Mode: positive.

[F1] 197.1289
strong (>30%): 197.1288 [C10H17N2O2+ (precursor)] 179.1182 [C10H15N2O+ (loss of H2O)] 70.0655 [C4H8N+]
medium (5-30%): 127.0870 [C6H11N2O+ (loss of C4H6O)] 152.0711 [C8H10NO2+ (loss of C2H7N)] 180.1023 [C10H14NO2+ (loss of NH3)] 138.0914 [C8H12NO+ (loss of C2H5NO)] 151.0867 [C8H11N2O+ (loss of C2H6O)] 179.0821 86.0965 [C5H12N+] 137.1077 [C8H13N2+ (loss of C2H4O2)] 124.0758 [C7H10NO+ (loss of C3H7NO)] 141.1023 [C7H13N2O+ (loss of C3H4O)] 181.0968 [C9H13N2O2+ (loss of CH4)]
What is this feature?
The ion is C10H17N2O2+. RT 1.4 min.

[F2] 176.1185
strong (>30%): 120.0811 [C8H10N+ (loss of C2H4N2)] 176.1186 [C10H14N3+ (precursor)] 94.0653 [C6H8N+ (loss of C4H6N2)]
medium (5-30%): 95.0604 [C5H7N2+ (loss of C5H7N)] 109.0761 [C6H9N2+ (loss of C4H5N)] 87.0791
weak (<5%): 82.0653 [C5H8N+ (loss of C5H6N2)] 159.0917 [C10H11N2+ (loss of NH3)]
Best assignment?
The ion is C10H14N3+. RT 1.4 min.

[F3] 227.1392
strong (>30%): 227.1393 [C11H19N2O3+ (precursor)] 70.0655 [C4H8N+] 86.0602 [C4H8NO+] 127.0871 [C6H11N2O+]
medium (5-30%): 72.0812 [C4H10N+] 169.1334 [C9H17N2O+ (loss of C2H2O2)] 209.1286 [C11H17N2O2+ (loss of H2O)] 182.1175 [C10H16NO2+ (loss of CH3NO)] 155.0820 [C7H11N2O2+ (loss of C4H8O)] 86.0967 [C5H12N+] 97.0647 [C6H9O+] 124.0762 [C7H10NO+] 199.1462 100.1122 [C6H14N+]
Annotation?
Likely formula C11H18N2O3 ([M+H]+, ion C11H19N2O3+). Likely class: Carboxylic acids and derivatives. RT 1.4 min.

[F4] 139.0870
strong (>30%): 139.0870 [C7H11N2O+ (precursor)]
medium (5-30%): 94.0653 [C6H8N+ (loss of CH3NO)]
weak (<5%): 83.0607 [C4H7N2+ (loss of C3H4O)] 97.0651 [C6H9O+ (loss of CH2N2)] 70.0660 [C4H8N+ (loss of C3H3NO)] 111.9692 80.0496 [C5H6N+ (loss of C2H5NO)] 96.0812 [C6H10N+ (loss of HNCO)] 58.0657 [C3H8N+ (loss of C4H3NO)]
What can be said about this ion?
Likely formula C7H10N2O ([M+H]+, ion C7H11N2O+). RT 1.3 min.

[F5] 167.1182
strong (>30%): 109.0651 [C7H9O+ (loss of C2H6N2)] 152.0709 123.0807 [C8H11O+ (loss of CH4N2)] 81.0701 [C6H9+ (loss of C3H6N2O)] 111.0442
medium (5-30%): 124.0761 [C7H10NO+ (loss of C2H5N)] 150.0920 [C9H12NO+ (loss of NH3)] 110.0604 [C6H8NO+ (loss of C3H7N)] 70.0655 [C4H8N+ (loss of C5H7NO)] 127.0757 84.0810 [C5H10N+ (loss of C4H5NO)] 86.0965 [C5H12N+ (loss of C4H3NO)] 151.0756 99.0919 [C5H11N2+ (loss of C4H4O)]
What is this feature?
The ion is C9H15N2O+. RT 1.3 min.

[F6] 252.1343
strong (>30%): 127.0869 [C6H11N2O+] 70.0655 [C4H8N+]
medium (5-30%): 98.0604 [C5H8NO+] 110.0602 [C6H8NO+] 126.0553 [C6H8NO2+] 138.0554 [C7H8NO2+] 150.0918 [C9H12NO+] 115.0870 [C5H11N2O+] 194.0829 153.1023 [C8H13N2O+ (loss of C4H5NO2)] 139.0870 [C7H11N2O+] 193.0984 [C10H13N2O2+ (loss of C2H5NO)] 234.1245 [C12H16N3O2+ (loss of H2O)] 141.1030 [C7H13N2O+]
Identity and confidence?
Likely formula C12H17N3O3 ([M+H]+, ion C12H18N3O3+). RT 1.4 min.

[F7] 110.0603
strong (>30%): 110.0603 [C6H8NO+ (precursor)]
medium (5-30%): 82.0654 [C5H8N+ (loss of CO)] 86.9930 67.0547 [C5H7+ (loss of HNCO)] 105.0035 68.9825
weak (<5%): 87.0041 100.0244 65.0392 [C5H5+ (loss of CH3NO)] 80.0498 [C5H6N+ (loss of CH2O)] 67.0421 81.0700 82.0142 79.0545
Best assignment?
The ion is C6H8NO+. RT 1.4 min.

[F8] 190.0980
strong (>30%): 120.0811 [C8H10N+ (loss of C2H2N2O)] 190.0977 [C10H12N3O+ (precursor)]
medium (5-30%): 121.0845 173.0712 [C10H9N2O+ (loss of NH3)] 162.1024 [C9H12N3+ (loss of CO)] 70.0655 [C4H8N+] 146.0603 [C9H8NO+ (loss of CH4N2)]
weak (<5%): 163.0867 [C9H11N2O+ (loss of HCN)] 123.0919 [C7H11N2+ (loss of C3HNO)]
Identity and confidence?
The ion is C10H12N3O+. RT 1.4 min.

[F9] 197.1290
strong (>30%): 197.1291 [C10H17N2O2+ (precursor)] 138.0917 [C8H12NO+ (loss of C2H5NO)] 70.0656 [C4H8N+] 179.1178 [C10H15N2O+ (loss of H2O)]
medium (5-30%): 179.0819 180.1022 [C10H14NO2+ (loss of NH3)] 108.0447 [C6H6NO+ (loss of C4H11NO)] 127.0868 [C6H11N2O+ (loss of C4H6O)] 155.1186 [C8H15N2O+ (loss of C2H2O)] 84.0810 [C5H10N+] 151.0870 [C8H11N2O+ (loss of C2H6O)] 152.1073 [C9H14NO+ (loss of CH3NO)] 138.0189 86.0967 [C5H12N+]
Which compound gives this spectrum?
The ion is C10H17N2O2+. Possibly formed in the source. RT 1.3 min.

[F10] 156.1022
strong (>30%): 156.1022 [C8H14NO2+ (precursor)] 138.0919 [C8H12NO+ (loss of H2O)]
medium (5-30%): 124.0762 [C7H10NO+ (loss of CH4O)] 86.0966 [C5H12N+ (loss of C3H2O2)] 139.0755 [C8H11O2+ (loss of NH3)] 110.0968 [C7H12N+ (loss of CH2O2)] 97.0650 [C6H9O+ (loss of C2H5NO)] 70.0657 [C4H8N+ (loss of C4H6O2)] 95.0856 [C7H11+ (loss of CH3NO2)] 112.0758 [C6H10NO+ (loss of C2H4O)] 109.0650 [C7H9O+ (loss of CH5NO)] 96.0810 [C6H10N+ (loss of C2H4O2)] 128.1074 [C7H14NO+ (loss of CO)] 113.1078
Annotation?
The ion is C8H14NO2+. RT 1.4 min.

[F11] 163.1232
strong (>30%): 137.1078 [C8H13N2+ (loss of C2H2)]
medium (5-30%): 124.0759 108.0445 148.1123 138.0920 84.0448 68.0499 [C4H6N+ (loss of C6H9N)] 146.0605 108.0809 [C7H10N+ (loss of C3H5N)] 122.0967 [C8H12N+ (loss of C2H3N)] 122.0599 110.0605 94.0291 120.0814 [C8H10N+ (loss of C2H5N)]
What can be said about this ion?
The ion is C10H15N2+. RT 1.3 min.

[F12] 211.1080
strong (>30%): 211.1082 [C10H15N2O3+ (precursor)]
medium (5-30%): 149.0601 [C9H9O2+ (loss of CH6N2O)] 165.1022 [C9H13N2O+ (loss of CH2O2)] 70.0655 [C4H8N+] 105.0337 [C7H5O+] 193.0981 [C10H13N2O2+ (loss of H2O)]
weak (<5%): 193.1339 167.1184 [C9H15N2O+ (loss of CO2)] 100.0759 [C5H10NO+] 86.0602 [C4H8NO+] 94.0289 [C5H4NO+] 183.1134 [C9H15N2O2+ (loss of CO)] 141.1027 [C7H13N2O+ (loss of C3H2O2)] 113.0710 [C5H9N2O+ (loss of C5H6O2)]
What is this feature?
The ion is C10H15N2O3+. RT 1.4 min.

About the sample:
Species: Homo sapiens
Mass spectrometer: Q Exactive
Preparation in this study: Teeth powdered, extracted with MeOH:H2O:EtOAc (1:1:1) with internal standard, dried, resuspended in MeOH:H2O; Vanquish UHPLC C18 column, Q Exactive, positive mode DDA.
Material: tooth crown (enamel and dentin)
Treatment: hydrogen peroxide bleaching
Method: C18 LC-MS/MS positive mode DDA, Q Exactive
Project: phase 3 300 human teeth samples
Accession: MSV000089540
